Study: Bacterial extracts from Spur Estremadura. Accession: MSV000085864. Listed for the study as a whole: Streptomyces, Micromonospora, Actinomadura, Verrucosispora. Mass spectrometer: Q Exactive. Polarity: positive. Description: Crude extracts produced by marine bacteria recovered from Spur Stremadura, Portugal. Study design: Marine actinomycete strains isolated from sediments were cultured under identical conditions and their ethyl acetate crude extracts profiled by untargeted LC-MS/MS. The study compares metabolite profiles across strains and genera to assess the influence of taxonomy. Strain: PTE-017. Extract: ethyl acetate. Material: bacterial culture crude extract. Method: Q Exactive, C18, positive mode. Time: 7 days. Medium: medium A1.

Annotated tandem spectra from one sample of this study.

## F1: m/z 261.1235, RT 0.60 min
strong (>30%): 261.123 [C14H17N2O3+ precursor] 120.081 [C8H10N+ (C6H7NO3 lost)] 86.061 [C4H8NO+ (C10H9NO2 lost)]
medium (5-30%): 237.909 233.128 [C13H17N2O2+ (CO lost)] 215.118 [C13H15N2O+ (CH2O2 lost)] 194.941 187.123 [C12H15N2+ (C2H2O3 lost)] 170.068 155.081 [C7H11N2O2+ (C7H6O lost)] 136.076 [C8H10NO+ (C6H7NO2 lost)] 114.055 [C5H8NO2+ (C9H9NO lost)] 107.049 [C7H7O+ (C7H10N2O2 lost)]
weak (<5%): 197.128
Annotation: C14H17N2O3+; most likely C14H16N2O3 as [M+H]+. No structure assigned.
Structure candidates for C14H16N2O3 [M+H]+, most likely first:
- cyclo(-L-Phe-D-6-Hyp), O=C1C(Cc2ccccc2)N=C(O)C2(O)CCCN12, p=0.19
- cyclo(Phe-4-Hyp), O=C1C(Cc2ccccc2)N=C(O)C2CC(O)CN12, p=0.19
- 3S-hydroxylcyclo(S-Pro-S-Phe), O=C1NC(Cc2ccccc2)C(=O)N2C(O)CCC12, p=0.03
- none of these, p=0.59

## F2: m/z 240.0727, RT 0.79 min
strong (>30%): 240.072 [C8H10N5O4+ precursor] 194.067 [C7H8N5O2+ (CH2O2 lost)] 176.057 [C7H6N5O+ (CH2O2 + H2O lost)]
medium (5-30%): 222.062 [C8H8N5O3+ (H2O lost)] 217.030 204.052 [C8H6N5O2+ (2 H2O lost)] 199.020 192.051 [C7H6N5O2+ (CH4O2 lost)] 189.036 152.057 [C5H6N5O+ (C3H4O3 lost)]
weak (<5%): 181.009 171.025 153.041 148.062
Annotation: C8H10N5O4+; most likely C8H9N5O4 as [M+H]+. No structure assigned.
Structure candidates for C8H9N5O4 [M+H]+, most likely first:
- O=C(O)C(CO)Nc1nc(O)c2nc[nH]c2n1 (in silico), p=0.11
- none of these, p=0.89

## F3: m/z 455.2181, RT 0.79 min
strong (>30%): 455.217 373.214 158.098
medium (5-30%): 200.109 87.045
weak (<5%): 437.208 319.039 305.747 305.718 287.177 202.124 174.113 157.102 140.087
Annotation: No confident match or formula.
